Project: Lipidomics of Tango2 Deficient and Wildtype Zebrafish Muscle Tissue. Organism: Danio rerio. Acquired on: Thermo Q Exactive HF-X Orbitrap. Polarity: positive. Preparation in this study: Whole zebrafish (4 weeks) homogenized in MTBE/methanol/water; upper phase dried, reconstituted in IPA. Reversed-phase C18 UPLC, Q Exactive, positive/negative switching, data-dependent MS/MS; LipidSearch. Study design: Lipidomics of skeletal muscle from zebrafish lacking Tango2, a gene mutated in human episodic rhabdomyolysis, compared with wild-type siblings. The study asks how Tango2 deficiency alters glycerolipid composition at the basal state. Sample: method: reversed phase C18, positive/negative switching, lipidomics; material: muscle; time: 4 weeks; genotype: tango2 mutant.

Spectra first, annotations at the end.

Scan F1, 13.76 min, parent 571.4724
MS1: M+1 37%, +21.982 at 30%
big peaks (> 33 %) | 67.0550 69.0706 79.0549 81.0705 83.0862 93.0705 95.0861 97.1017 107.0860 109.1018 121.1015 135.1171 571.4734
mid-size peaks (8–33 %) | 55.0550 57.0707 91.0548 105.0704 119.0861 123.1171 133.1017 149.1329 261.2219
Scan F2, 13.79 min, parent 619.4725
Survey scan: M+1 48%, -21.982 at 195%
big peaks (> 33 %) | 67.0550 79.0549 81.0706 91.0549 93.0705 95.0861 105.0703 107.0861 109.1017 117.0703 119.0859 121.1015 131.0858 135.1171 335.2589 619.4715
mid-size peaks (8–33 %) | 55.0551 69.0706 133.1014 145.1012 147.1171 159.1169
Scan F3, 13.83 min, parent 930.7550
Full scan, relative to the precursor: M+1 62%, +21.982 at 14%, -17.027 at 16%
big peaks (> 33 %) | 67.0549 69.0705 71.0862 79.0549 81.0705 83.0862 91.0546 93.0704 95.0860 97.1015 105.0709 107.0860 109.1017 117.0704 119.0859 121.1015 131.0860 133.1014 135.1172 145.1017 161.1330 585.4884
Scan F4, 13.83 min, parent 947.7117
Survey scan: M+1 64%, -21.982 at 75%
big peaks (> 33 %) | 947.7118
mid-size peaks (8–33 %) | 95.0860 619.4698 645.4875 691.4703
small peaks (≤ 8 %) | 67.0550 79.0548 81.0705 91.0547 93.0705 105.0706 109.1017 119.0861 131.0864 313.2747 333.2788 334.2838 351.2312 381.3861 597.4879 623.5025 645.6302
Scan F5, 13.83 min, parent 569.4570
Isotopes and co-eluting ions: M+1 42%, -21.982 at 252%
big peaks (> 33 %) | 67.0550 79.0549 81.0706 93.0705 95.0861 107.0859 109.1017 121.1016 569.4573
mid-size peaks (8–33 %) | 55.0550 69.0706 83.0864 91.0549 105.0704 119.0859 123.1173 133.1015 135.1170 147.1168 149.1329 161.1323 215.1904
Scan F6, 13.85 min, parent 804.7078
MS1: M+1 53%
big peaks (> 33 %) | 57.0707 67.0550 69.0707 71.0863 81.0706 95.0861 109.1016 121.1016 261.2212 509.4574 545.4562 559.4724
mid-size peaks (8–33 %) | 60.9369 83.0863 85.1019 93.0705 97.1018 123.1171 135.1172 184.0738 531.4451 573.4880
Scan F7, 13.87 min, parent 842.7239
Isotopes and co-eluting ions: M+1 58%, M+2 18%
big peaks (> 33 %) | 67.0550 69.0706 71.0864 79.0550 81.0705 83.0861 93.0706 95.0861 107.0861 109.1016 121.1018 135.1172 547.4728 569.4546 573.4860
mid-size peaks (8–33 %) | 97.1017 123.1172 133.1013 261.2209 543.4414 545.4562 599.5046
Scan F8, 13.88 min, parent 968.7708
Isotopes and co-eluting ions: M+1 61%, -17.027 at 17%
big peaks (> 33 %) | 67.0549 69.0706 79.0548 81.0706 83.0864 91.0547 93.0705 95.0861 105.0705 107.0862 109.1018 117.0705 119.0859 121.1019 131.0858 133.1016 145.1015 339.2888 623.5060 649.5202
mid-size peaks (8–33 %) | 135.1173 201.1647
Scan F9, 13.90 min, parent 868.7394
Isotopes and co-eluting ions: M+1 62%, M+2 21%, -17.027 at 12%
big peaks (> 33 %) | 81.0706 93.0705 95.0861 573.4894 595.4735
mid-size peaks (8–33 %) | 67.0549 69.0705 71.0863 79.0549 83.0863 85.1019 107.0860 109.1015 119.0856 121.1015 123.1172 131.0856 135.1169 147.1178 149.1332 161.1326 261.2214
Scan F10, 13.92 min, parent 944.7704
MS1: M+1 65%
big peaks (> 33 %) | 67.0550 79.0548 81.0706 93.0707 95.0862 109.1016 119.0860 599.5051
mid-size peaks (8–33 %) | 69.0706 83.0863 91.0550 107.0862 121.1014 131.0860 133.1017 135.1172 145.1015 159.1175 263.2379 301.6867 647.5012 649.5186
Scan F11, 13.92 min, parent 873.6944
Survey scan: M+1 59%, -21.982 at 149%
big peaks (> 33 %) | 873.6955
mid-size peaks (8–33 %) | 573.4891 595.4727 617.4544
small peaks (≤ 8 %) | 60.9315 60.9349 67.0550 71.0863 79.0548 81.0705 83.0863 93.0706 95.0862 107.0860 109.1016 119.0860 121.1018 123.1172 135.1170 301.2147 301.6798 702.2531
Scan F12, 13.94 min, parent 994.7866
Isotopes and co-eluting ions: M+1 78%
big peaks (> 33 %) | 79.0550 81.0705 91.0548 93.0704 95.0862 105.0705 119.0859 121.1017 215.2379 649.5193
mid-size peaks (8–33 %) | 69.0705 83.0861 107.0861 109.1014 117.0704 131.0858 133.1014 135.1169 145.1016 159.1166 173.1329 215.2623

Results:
F1 (571.4724): The ion is C37H63O4+. Likely class: Glycerolipids.
Peak assignments: 55.0550 C4H7+ | 57.0707 C4H9+ | 67.0550 C5H7+ | 69.0706 C5H9+ | 79.0549 C6H7+ | 81.0705 C6H9+ | 83.0862 C6H11+ | 91.0548 C7H7+ | 93.0705 C7H9+ | 95.0861 C7H11+ | 97.1017 C7H13+ | 105.0704 C8H9+ | 107.0860 C8H11+ | 109.1018 C8H13+ | 119.0861 C9H11+ | 121.1015 C9H13+ | 123.1171 C9H15+ | 133.1017 C10H13+ | 135.1171 C10H15+ | 149.1329 C11H17+ | 261.2219 C18H29O+ | 571.4734 C37H63O4+ precursor
F2 (619.4725): The ion is C39H64NaO4+. Another ion of the same compound would help confirm this.
Peak assignments: 55.0551 C4H7+ | 67.0550 C5H7+ | 69.0706 C5H9+ | 79.0549 C6H7+ | 81.0706 C6H9+ | 91.0549 C7H7+ | 93.0705 C7H9+ | 95.0861 C7H11+ | 105.0703 C8H9+ | 107.0861 C8H11+ | 109.1017 C8H13+ | 117.0703 C9H9+ | 119.0859 C9H11+ | 121.1015 C9H13+ | 131.0858 C10H11+ | 133.1014 C10H13+ | 135.1171 C10H15+ | 145.1012 C11H13+ | 147.1171 C11H15+ | 159.1169 C12H15+ | 619.4715 C39H64NaO4+ precursor
F3 (930.7550): Tentative composition C60H100NO6+.
Peak assignments: 67.0549 C5H7+ | 69.0705 C5H9+ | 71.0862 C5H11+ | 79.0549 C6H7+ | 81.0705 C6H9+ | 83.0862 C6H11+ | 91.0546 C7H7+ | 93.0704 C7H9+ | 95.0860 C7H11+ | 97.1015 C7H13+ | 105.0709 C8H9+ | 107.0860 C8H11+ | 109.1017 C8H13+ | 117.0704 C9H9+ | 119.0859 C9H11+ | 121.1015 C9H13+ | 131.0860 C10H11+ | 133.1014 C10H13+ | 135.1172 C10H15+ | 145.1017 C11H13+ | 161.1330 C12H17+ | 585.4884 C38H65O4+
F4 (947.7117): Tentative composition C61H96NaO6+.
Peak assignments: 67.0550 C5H7+ | 79.0548 C6H7+ | 81.0705 C6H9+ | 91.0547 C7H7+ | 93.0705 C7H9+ | 95.0860 C7H11+ | 105.0706 C8H9+ | 109.1017 C8H13+ | 119.0861 C9H11+ | 131.0864 C10H11+ | 313.2747 C19H37O3+ | 351.2312 C22H32NaO2+ | 619.4698 C39H64NaO4+ | 623.5025 C39H68NaO4+ | 691.4703 C45H64NaO4+ | 947.7118 C61H96NaO6+ precursor
F5 (569.4570): Tentative composition C37H61O4+.
Peak assignments: 55.0550 C4H7+ | 67.0550 C5H7+ | 69.0706 C5H9+ | 79.0549 C6H7+ | 81.0706 C6H9+ | 83.0864 C6H11+ | 91.0549 C7H7+ | 93.0705 C7H9+ | 95.0861 C7H11+ | 105.0704 C8H9+ | 107.0859 C8H11+ | 109.1017 C8H13+ | 119.0859 C9H11+ | 121.1016 C9H13+ | 123.1173 C9H15+ | 133.1015 C10H13+ | 135.1170 C10H15+ | 147.1168 C11H15+ | 149.1329 C11H17+ | 161.1323 C12H17+ | 569.4573 C37H61O4+ precursor
F6 (804.7078): [M+NH4]+ of TG 47:3, C50H90O6 (rule-based lipid annotation).
Peak assignments: 57.0707 C4H9+ | 67.0550 C5H7+ | 69.0707 C5H9+ | 71.0863 C5H11+ | 81.0706 C6H9+ | 83.0863 C6H11+ | 85.1019 C6H13+ | 93.0705 C7H9+ | 95.0861 C7H11+ | 97.1018 C7H13+ | 109.1016 C8H13+ | 121.1016 C9H13+ | 123.1171 C9H15+ | 135.1172 C10H15+ | 261.2212 C18H29O+ | 509.4574 C32H61O4+ | 531.4451 C34H59O4+ | 545.4562 C35H61O4+ | 559.4724 C36H63O4+ | 573.4880 C37H65O4+
F7 (842.7239): [M+NH4]+ of TG 50:5, C53H92O6 (rule-based lipid annotation).
Peak assignments: 67.0550 C5H7+ | 69.0706 C5H9+ | 71.0864 C5H11+ | 79.0550 C6H7+ | 81.0705 C6H9+ | 83.0861 C6H11+ | 93.0706 C7H9+ | 95.0861 C7H11+ | 97.1017 C7H13+ | 107.0861 C8H11+ | 109.1016 C8H13+ | 121.1018 C9H13+ | 123.1172 C9H15+ | 133.1013 C10H13+ | 135.1172 C10H15+ | 543.4414 C35H59O4+ | 545.4562 C35H61O4+ | 547.4728 C35H63O4+ | 599.5046 C39H67O4+
F8 (968.7708): Ion C63H102NO6+, likely [M+NH4]+ of C63H98O6; structure open. Likely class: Glycerolipids.
Peak assignments: 67.0549 C5H7+ | 69.0706 C5H9+ | 79.0548 C6H7+ | 81.0706 C6H9+ | 83.0864 C6H11+ | 91.0547 C7H7+ | 93.0705 C7H9+ | 95.0861 C7H11+ | 105.0705 C8H9+ | 107.0862 C8H11+ | 109.1018 C8H13+ | 117.0705 C9H9+ | 119.0859 C9H11+ | 121.1019 C9H13+ | 131.0858 C10H11+ | 133.1016 C10H13+ | 135.1173 C10H15+ | 145.1015 C11H13+ | 201.1647 C15H21+ | 623.5060 C41H67O4+ | 649.5202 C43H69O4+
F9 (868.7394): triacylglycerol; TG 52:6; C55H94O6; [M+NH4]+. Sum composition; the individual chains are not resolved.
Peak assignments: 67.0549 C5H7+ | 69.0705 C5H9+ | 71.0863 C5H11+ | 79.0549 C6H7+ | 81.0706 C6H9+ | 83.0863 C6H11+ | 85.1019 C6H13+ | 93.0705 C7H9+ | 95.0861 C7H11+ | 107.0860 C8H11+ | 109.1015 C8H13+ | 119.0856 C9H11+ | 121.1015 C9H13+ | 123.1172 C9H15+ | 131.0856 C10H11+ | 135.1169 C10H15+ | 147.1178 C11H15+ | 149.1332 C11H17+ | 161.1326 C12H17+ | 261.2214 C18H29O+ | 573.4894 C37H65O4+ | 595.4735 C39H63O4+
F10 (944.7704): [M+NH4]+ of TG 58:10, C61H98O6 (rule-based lipid annotation).
Peak assignments: 67.0550 C5H7+ | 69.0706 C5H9+ | 79.0548 C6H7+ | 81.0706 C6H9+ | 83.0863 C6H11+ | 91.0550 C7H7+ | 93.0707 C7H9+ | 95.0862 C7H11+ | 107.0862 C8H11+ | 109.1016 C8H13+ | 119.0860 C9H11+ | 121.1014 C9H13+ | 131.0860 C10H11+ | 133.1017 C10H13+ | 135.1172 C10H15+ | 145.1015 C11H13+ | 159.1175 C12H15+ | 263.2379 C18H31O+ | 599.5051 C39H67O4+ | 649.5186 C43H69O4+
F11 (873.6944): Ion C55H94NaO6+, likely [M+Na]+ of C55H94O6; structure open. Likely class: Glycerolipids.
Peak assignments: 67.0550 C5H7+ | 71.0863 C5H11+ | 79.0548 C6H7+ | 81.0705 C6H9+ | 83.0863 C6H11+ | 93.0706 C7H9+ | 95.0862 C7H11+ | 107.0860 C8H11+ | 109.1016 C8H13+ | 119.0860 C9H11+ | 121.1018 C9H13+ | 123.1172 C9H15+ | 135.1170 C10H15+ | 301.2147 C18H30NaO2+ | 617.4544 C39H62NaO4+ | 873.6955 C55H94NaO6+ precursor
F12 (994.7866): Tentative composition C65H104NO6+.
Peak assignments: 69.0705 C5H9+ | 79.0550 C6H7+ | 81.0705 C6H9+ | 83.0861 C6H11+ | 91.0548 C7H7+ | 93.0704 C7H9+ | 95.0862 C7H11+ | 105.0705 C8H9+ | 107.0861 C8H11+ | 109.1014 C8H13+ | 117.0704 C9H9+ | 119.0859 C9H11+ | 121.1017 C9H13+ | 131.0858 C10H11+ | 133.1014 C10H13+ | 135.1169 C10H15+ | 145.1016 C11H13+ | 159.1166 C12H15+ | 173.1329 C13H17+ | 215.2379 C14H31O+ | 649.5193 C43H69O4+
